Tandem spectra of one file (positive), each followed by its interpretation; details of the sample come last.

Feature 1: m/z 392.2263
97.011 <13> C5H5S+
99.027 <40> C5H7S+
129.070 <15> C10H9+
143.085 <25> C11H11+
152.053 <15> C8H10NS+
166.069 <19> C9H12NS+
168.083 <21>
178.068 <100> C10H12NS+
192.084 <19> C11H14NS+
196.078 <22> C10H14NOS+ (loss of C12H20O2)
218.103 <13>
227.140 <13>
342.189 <57> C21H28NOS+ (loss of CH6O2)
392.226 <69> C22H34NO3S+ precursor
Annotation?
The ion is C22H34NO3S+. Observed at 304 s.

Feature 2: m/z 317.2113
117.069 <32> C9H9+
129.070 <64> C10H9+ (loss of C10H20O3)
141.070 <48> C11H9+ (loss of C9H20O3)
143.086 <74> C11H11+ (loss of C9H18O3)
145.103 <34>
157.100 <46> C12H13+ (loss of C8H16O3)
181.101 <38>
183.115 <33>
185.131 <38> C14H17+ (loss of C6H12O3)
209.132 <36>
245.154 <65> C16H21O2+ (loss of C4H8O)
299.201 <100> C20H27O2+ (loss of H2O)
300.205 <32>
317.212 <83> C20H29O3+ precursor
Identity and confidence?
The ion is C20H29O3+. Observed at 306 s.

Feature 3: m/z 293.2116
117.071 <29> C9H9+ (loss of C9H20O3)
119.086 <22> C9H11+ (loss of C9H18O3)
131.085 <21> C10H11+ (loss of C8H18O3)
135.080 <22> C9H11O+ (loss of C9H18O2)
145.102 <24> C11H13+ (loss of C7H16O3)
151.076 <24>
163.111 <20> C11H15O+ (loss of C7H14O2)
177.127 <38> C12H17O+ (loss of C6H12O2)
229.195 <19> C17H25+ (loss of CH2O2 + H2O)
247.204 <29>
257.191 <41> C18H25O+ (loss of 2 H2O)
275.201 <100> C18H27O2+ (loss of H2O)
276.204 <37>
293.211 <45> C18H29O3+ precursor
What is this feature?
The ion is C18H29O3+. Observed at 318 s.

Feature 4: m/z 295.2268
105.070 <16> C8H9+ (loss of C10H22O3)
133.101 <16> C10H13+ (loss of C8H18O3)
139.111 <16> C9H15O+ (loss of C9H16O2)
147.117 <13> C11H15+ (loss of C7H16O3)
151.112 <11> C10H15O+ (loss of C8H16O2)
161.130 <15>
163.112 <13> C11H15O+ (loss of C7H16O2)
175.148 <21> C13H19+ (loss of C5H12O3)
193.121 <12> C12H17O2+ (loss of C6H14O)
231.210 <12> C17H27+ (loss of CH2O2 + H2O)
259.205 <24> C18H27O+ (loss of 2 H2O)
277.216 <100> C18H29O2+ (loss of H2O)
278.219 <15>
295.226 <61> C18H31O3+ precursor
Which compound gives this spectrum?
The ion is C18H31O3+. Observed at 337 s.

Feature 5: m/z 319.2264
105.070 <30> C8H9+
117.070 <30> C9H9+
119.083 <33>
131.086 <48> C10H11+ (loss of C10H20O3)
145.101 <33> C11H13+ (loss of C9H18O3)
157.100 <29>
159.116 <33> C12H15+ (loss of C8H16O3)
163.147 <26> C12H19+ (loss of C8H12O3)
183.115 <29>
187.149 <40> C14H19+ (loss of C6H12O3)
223.168 <74> C14H23O2+ (loss of C6H8O)
301.215 <100> C20H29O2+ (loss of H2O)
302.220 <25>
319.225 <40> C20H31O3+ precursor
Annotation?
The ion is C20H31O3+. Observed at 350 s.

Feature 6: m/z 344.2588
123.079 <20> C8H11O+
131.086 <21> C10H11+
145.102 <28> C11H13+ (loss of C11H21NO2)
147.115 <19>
149.096 <24> C10H13O+ (loss of C12H21NO)
163.112 <41> C11H15O+ (loss of C11H19NO)
173.095 <28> C12H13O+ (loss of C10H21NO)
173.133 <21> C13H17+ (loss of C9H17NO2)
191.107 <78> C12H15O2+ (loss of C10H19N)
241.194 <21> C18H25+ (loss of C4H9NO2)
248.165 <29> C15H22NO2+ (loss of C7H12)
287.201 <51> C19H27O2+ (loss of C3H7N)
326.244 <18>
344.258 <100> C22H34NO2+ precursor
What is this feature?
Tentative composition C22H34NO2+. Observed at 357 s.

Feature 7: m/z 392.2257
97.012 <26>
99.027 <49> C5H7S+
105.070 <20> C8H9+
117.068 <25>
129.070 <20> C10H9+
152.052 <29> C8H10NS+
168.085 <27> C9H14NS+
178.068 <100> C10H12NS+
192.084 <22> C11H14NS+
196.079 <30> C10H14NOS+ (loss of C12H20O2)
342.188 <68> C21H28NOS+ (loss of CH6O2)
360.197 <25> C21H30NO2S+ (loss of CH4O)
374.213 <21> C22H32NO2S+ (loss of H2O)
392.225 <41> C22H34NO3S+ precursor
Identity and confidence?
The ion is C22H34NO3S+. Observed at 366 s.

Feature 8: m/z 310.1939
100.075 <4> C5H10NO+
101.017 <4>
112.076 <7> C6H10NO+ (loss of C12H19Cl)
115.031 <10> C6H8Cl+ (loss of C12H21NO)
117.028 <4>
133.102 <4> C10H13+ (loss of C8H16ClNO)
175.148 <42> C13H19+ (loss of C5H10ClNO)
176.151 <6>
192.175 <10> C13H22N+ (loss of C5H7ClO)
194.154 <6> C12H20NO+ (loss of C6H9Cl)
228.152 <100> C13H23ClN+ (loss of C5H6O)
229.154 <14>
230.149 <20>
310.193 <19> C18H29ClNO+ precursor
Annotation?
The ion is C18H29ClNO+. Class: Fatty Acyls. Observed at 385 s.

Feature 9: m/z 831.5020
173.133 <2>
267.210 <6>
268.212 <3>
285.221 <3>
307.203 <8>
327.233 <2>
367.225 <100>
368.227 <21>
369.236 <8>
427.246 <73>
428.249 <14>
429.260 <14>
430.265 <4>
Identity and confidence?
The ion is C48H72NaO10+. Class: Prenol lipids. Observed at 389 s.

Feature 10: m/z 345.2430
131.085 <34> C10H11+
133.101 <22> C10H13+
143.084 <32>
145.101 <30> C11H13+
159.117 <25> C12H15+ (loss of C10H18O3)
169.099 <22>
171.116 <32> C13H15+ (loss of C9H18O3)
173.132 <25> C13H17+ (loss of C9H16O3)
185.133 <33> C14H17+ (loss of C8H16O3)
215.179 <37> C16H23+ (loss of C6H10O3)
257.225 <20> C19H29+ (loss of C3H4O3)
267.209 <80> C20H27+ (loss of C2H6O3)
285.222 <100> C20H29O+ (loss of C2H4O2)
303.230 <29> C20H31O2+ (loss of C2H2O)
What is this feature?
The ion is C22H33O3+. Observed at 390 s.

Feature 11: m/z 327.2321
119.086 <10> C9H11+
145.101 <17> C11H13+ (loss of C11H18O2)
157.101 <13> C12H13+ (loss of C10H18O2)
159.117 <11> C12H15+ (loss of C10H16O2)
171.117 <10> C13H15+ (loss of C9H16O2)
173.133 <37> C13H17+ (loss of C9H14O2)
183.117 <13> C14H15+ (loss of C8H16O2)
211.149 <11> C16H19+ (loss of C6H12O2)
213.161 <10>
225.163 <16> C17H21+ (loss of C5H10O2)
267.211 <100> C20H27+ (loss of C2H4O2)
268.214 <23>
269.226 <27> C20H29+ (loss of C2H2O2)
327.232 <20> C22H31O2+ precursor
Annotation?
The ion is C22H31O2+. Observed at 390 s.

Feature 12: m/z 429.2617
119.086 <3>
131.086 <4> C10H11+
145.101 <3>
147.117 <3>
173.133 <4>
309.216 <4>
367.224 <48>
368.225 <10>
368.292 <4>
369.240 <100> C22H34NaO3+ (loss of C2H4O2)
370.243 <19>
371.241 <4>
427.248 <7>
429.261 <95> C24H38NaO5+ precursor
What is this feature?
C24H38NaO5+; most likely C24H38O5 as [M+Na]+. No structure assigned. Observed at 392 s.

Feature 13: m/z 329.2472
131.085 <30> C10H11+ (loss of C12H22O2)
145.101 <23> C11H13+ (loss of C11H20O2)
149.133 <23> C11H17+ (loss of C11H16O2)
157.100 <23>
159.117 <26> C12H15+ (loss of C10H18O2)
171.116 <27> C13H15+ (loss of C9H18O2)
173.132 <94> C13H17+ (loss of C9H16O2)
174.136 <27>
185.130 <31>
187.147 <23>
199.149 <27> C15H19+ (loss of C7H14O2)
213.164 <36> C16H21+ (loss of C6H12O2)
267.210 <49> C20H27+ (loss of C2H6O2)
269.227 <100> C20H29+ (loss of C2H4O2)
Annotation?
The ion is C22H33O2+. Observed at 394 s.

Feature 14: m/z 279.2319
95.086 <18> C7H11+ (loss of C11H20O2)
109.101 <22> C8H13+ (loss of C10H18O2)
123.117 <14> C9H15+ (loss of C9H16O2)
137.133 <10> C10H17+ (loss of C8H14O2)
145.099 <7>
149.026 <7>
151.148 <13> C11H19+ (loss of C7H12O2)
161.134 <7>
179.143 <7> C12H19O+ (loss of C6H12O)
209.154 <12> C13H21O2+ (loss of C5H10)
223.167 <14>
243.210 <9> C18H27+ (loss of 2 H2O)
261.220 <14> C18H29O+ (loss of H2O)
279.232 <100> C18H31O2+ precursor
Annotation?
The ion is C18H31O2+. Observed at 448 s.

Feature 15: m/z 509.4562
107.086 <9> C8H11+
135.117 <24> C10H15+
139.112 <9> C9H15O+
149.133 <9> C11H17+
153.126 <7>
177.165 <7>
219.210 <35> C16H27+
237.221 <100> C16H29O+
238.225 <15>
255.231 <55> C16H31O2+
256.235 <9>
473.434 <22> C32H57O2+ (loss of 2 H2O)
474.439 <10>
491.445 <20> C32H59O3+ (loss of H2O)
Best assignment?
The ion is C32H61O4+. Observed at 469 s.

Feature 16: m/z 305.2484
91.053 <8>
95.084 <8>
107.085 <14> C8H11+ (loss of C12H22O2)
109.101 <9> C8H13+ (loss of C12H20O2)
121.101 <16> C9H13+ (loss of C11H20O2)
135.117 <21> C10H15+ (loss of C10H18O2)
149.133 <25> C11H17+ (loss of C9H16O2)
163.147 <20> C12H19+ (loss of C8H14O2)
173.131 <7>
177.163 <7> C13H21+ (loss of C7H12O2)
209.153 <10> C13H21O2+ (loss of C7H12)
223.170 <6> C14H23O2+ (loss of C6H10)
249.184 <8> C16H25O2+ (loss of C4H8)
305.249 <100> C20H33O2+ precursor
What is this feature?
The ion is C20H33O2+. Class: Fatty Acyls. Observed at 471 s.

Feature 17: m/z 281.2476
109.101 <27> C8H13+ (loss of C10H20O2)
119.085 <39> C9H11+ (loss of C9H22O2)
121.101 <25> C9H13+ (loss of C9H20O2)
133.101 <29> C10H13+ (loss of C8H20O2)
147.116 <31> C11H15+ (loss of C7H18O2)
149.133 <37> C11H17+ (loss of C7H16O2)
151.111 <28> C10H15O+ (loss of C8H18O)
161.131 <47>
165.128 <38> C11H17O+ (loss of C7H16O)
189.164 <32>
193.158 <33> C13H21O+ (loss of C5H12O)
221.226 <31> C16H29+ (loss of C2H4O2)
245.226 <100> C18H29+ (loss of 2 H2O)
263.236 <94> C18H31O+ (loss of H2O)
Which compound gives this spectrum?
C18H33O2+; most likely C18H32O2 as [M+H]+. No structure assigned. Class: Fatty Acyls. Observed at 486 s.

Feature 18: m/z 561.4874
107.085 <14> C8H11+
121.101 <16> C9H13+
133.100 <22> C10H13+
147.116 <16> C11H15+
149.130 <16>
161.131 <23>
175.148 <18> C13H19+
181.159 <15> C12H21O+
207.174 <14> C14H23O+
245.227 <62> C18H29+
263.237 <100> C18H31O+
264.239 <21>
281.246 <19> C18H33O2+
561.488 <66> C36H65O4+ precursor
Which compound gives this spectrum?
The ion is C36H65O4+. Class: Fatty Acyls. Observed at 488 s.

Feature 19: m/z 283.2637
107.085 <30> C8H11+ (loss of C10H24O2)
121.102 <28> C9H13+ (loss of C9H22O2)
135.118 <62> C10H15+ (loss of C8H20O2)
149.133 <42> C11H17+ (loss of C7H18O2)
153.127 <26> C10H17O+ (loss of C8H18O)
163.147 <42>
167.142 <35>
181.158 <33> C12H21O+ (loss of C6H14O)
191.180 <40>
209.188 <24>
247.241 <91> C18H31+ (loss of 2 H2O)
248.247 <39>
265.253 <100> C18H33O+ (loss of H2O)
266.257 <25>
Which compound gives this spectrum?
The ion is C18H35O2+. Observed at 530 s.

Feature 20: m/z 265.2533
107.086 <9> C8H11+ (loss of C10H22O)
121.101 <12> C9H13+ (loss of C9H20O)
125.134 <6>
135.117 <19> C10H15+ (loss of C8H18O)
149.133 <15> C11H17+ (loss of C7H16O)
151.146 <8>
163.144 <7>
165.164 <9> C12H21+ (loss of C6H12O)
172.096 <18>
186.114 <19>
191.176 <9>
247.242 <47> C18H31+ (loss of H2O)
248.244 <13>
265.252 <100> C18H33O+ precursor
Annotation?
The ion is C18H33O+. Observed at 531 s.

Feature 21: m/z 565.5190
109.103 <9>
135.116 <11> C10H15+
139.112 <6> C9H15O+
149.132 <7> C11H17+
163.148 <8> C12H19+
199.170 <8> C12H23O2+
247.241 <23> C18H31+
265.253 <100> C18H33O+
266.256 <22>
283.263 <49> C18H35O2+
284.265 <13>
529.499 <17> C36H65O2+ (loss of 2 H2O)
530.498 <11>
547.507 <10> C36H67O3+ (loss of H2O)
What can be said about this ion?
The ion is C36H69O4+. Class: Fatty Acyls. Observed at 532 s.

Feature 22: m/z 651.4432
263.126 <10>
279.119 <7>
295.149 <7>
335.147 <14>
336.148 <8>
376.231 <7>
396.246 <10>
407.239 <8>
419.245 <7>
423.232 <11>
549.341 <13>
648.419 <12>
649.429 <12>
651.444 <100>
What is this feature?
No annotation. Observed at 533 s.

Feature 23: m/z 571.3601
251.162 <4> C13H24NaO3+
343.188 <6>
359.098 <3>
401.230 <10>
402.232 <3>
569.374 <3>
571.361 <100> C32H52NaO7+ precursor
What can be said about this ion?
C32H52NaO7+; most likely C32H52O7 as [M+Na]+. No structure assigned. Observed at 554 s.

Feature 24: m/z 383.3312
155.087 <12>
157.101 <21> C12H13+
159.116 <22> C12H15+
169.101 <12> C13H13+
183.118 <26>
185.132 <18> C14H17+ (loss of C13H26O)
197.134 <17> C15H17+ (loss of C12H26O)
199.147 <20> C15H19+ (loss of C12H24O)
211.147 <37> C16H19+ (loss of C11H24O)
239.178 <18> C18H23+ (loss of C9H20O)
253.193 <14> C19H25+ (loss of C8H18O)
365.320 <63> C27H41+ (loss of H2O)
366.326 <17>
383.331 <100> C27H43O+ precursor
Identity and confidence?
The ion is C27H43O+. Class: Steroids and steroid derivatives. Observed at 562 s.
Ranked candidates: CC(C)CCCC(C)C1CC=C2C3=C(CCC21C)C1(C)CCC(O)CC1=CC3 as [M+H]+, p=0.16; 7alpha,12alpha-dihydroxy-5beta-cholestan-3-one, CC(C)CCCC(C)C1CCC2C3C(O)CC4CC(=O)CCC4(C)C3CC(O)C12C as [M+H-2H2O]+, p=0.08; Cholesta-5,7-diene-1,3-diol, CC(C)CCCC(C)C1CCC2C3=CC=C4CC(O)CC(O)C4(C)C3CCC21C as [M+H-H2O]+, p=0.05; other, p=0.71

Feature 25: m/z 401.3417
105.070 <18> C8H9+
107.086 <16> C8H11+
133.100 <17> C10H13+
145.100 <15> C11H13+
147.116 <23>
159.116 <15> C12H15+
161.133 <21> C12H17+
175.111 <14> C12H15O+
355.338 <19>
357.315 <21> C25H41O+ (loss of C2H4O)
365.320 <31> C27H41+ (loss of 2 H2O)
383.331 <100> C27H43O+ (loss of H2O)
384.333 <26>
401.341 <45> C27H45O2+ precursor
Which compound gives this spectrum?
The ion is C27H45O2+. Observed at 569 s.

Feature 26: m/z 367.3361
117.070 <9> C9H9+
121.104 <9>
131.085 <11> C10H11+
133.100 <14> C10H13+
143.087 <8>
145.102 <30> C11H13+
147.116 <24> C11H15+
159.116 <13> C12H15+
173.130 <10>
174.137 <12>
241.197 <10>
255.212 <9> C19H27+ (loss of C8H16)
365.318 <12>
367.336 <100> C27H43+ precursor
Best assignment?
The ion is C27H43+. Class: Steroids and steroid derivatives. Observed at 569 s.

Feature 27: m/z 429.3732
121.101 <8> C9H13+
135.078 <8>
137.094 <9>
149.096 <12> C10H13O+
163.112 <11> C11H15O+
165.091 <67> C10H13O2+
166.093 <9>
177.092 <13> C11H13O2+
189.089 <9>
191.106 <23> C12H15O2+
203.141 <8>
205.125 <7>
411.347 <7>
429.374 <100> C29H49O2+ precursor
Best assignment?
The ion is C29H49O2+. Class: Prenol lipids. Observed at 670 s.
Ranked candidates for C29H48O2 [M+H]+: Cc1c(C)c2c(c(C)c1O)CCC(C)(C=CCC(C)CCCC(C)CCCC(C)C)O2, p=0.26; other, p=0.74

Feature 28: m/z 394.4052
130.159 <11> C8H20N+
156.137 <3>
170.154 <2> C10H20NO+
172.093 <2>
184.173 <4>
198.184 <7> C12H24NO+ (loss of C14H28)
212.203 <6>
226.215 <4> C14H28NO+ (loss of C12H24)
254.247 <4> C16H32NO+ (loss of C10H20)
338.339 <2>
392.222 <2>
394.405 <100> C26H52NO+ precursor
Identity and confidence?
C26H52NO+; most likely C26H51NO as [M+H]+. No structure assigned. Class: Fatty Acyls. Observed at 687 s.
Ranked candidates for C26H51NO [M+H]+: N-octyloctadec-9-enamide, CCCCCCCCC=CCCCCCCCC(=O)NCCCCCCCC, p=0.47; N,N-dibutyloctadec-9-enamide, CCCCCCCCC=CCCCCCCCC(=O)N(CCCC)CCCC, p=0.14; other, p=0.39

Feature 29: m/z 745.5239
161.133 <3> C12H17+
179.144 <3> C12H19O+
251.162 <16>
252.165 <3>
267.196 <2> C16H27O3+
299.222 <2> C17H31O4+
495.367 <4>
496.370 <3>
517.351 <47>
518.354 <15>
519.356 <3>
742.506 <2>
743.509 <2>
745.524 <100> C42H74NaO9+ precursor
Annotation?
C42H74NaO9+; most likely C42H74O9 as [M+Na]+. No structure assigned. Class: Glycerolipids. Observed at 691 s.

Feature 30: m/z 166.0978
107.058 <5>
123.091 <11> C7H11N2+ (loss of HNCO)
124.086 <100> C6H10N3+ (loss of C2H2O)
125.085 <8>
150.075 <6>
166.098 <22> C8H12N3O+ precursor
What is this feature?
C8H12N3O+; most likely C8H11N3O as [M+H]+. No structure assigned. Observed at 709 s.
Ranked candidates for C8H11N3O [M+H]+: CC(=O)Nc1nc(N)ccc1C (in silico), p=0.09; CC(=O)Nc1cc(C)cc(N)n1 (in silico), p=0.05; CC(=O)Nc1ccc(C)c(N)n1 (in silico), p=0.04; other, p=0.82

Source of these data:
Species: Cyanobacteria
Acquired on: maXis
Study: Cyanobacteria Plate 32 33 34
Keywords: cyanobacterial extracts
MassIVE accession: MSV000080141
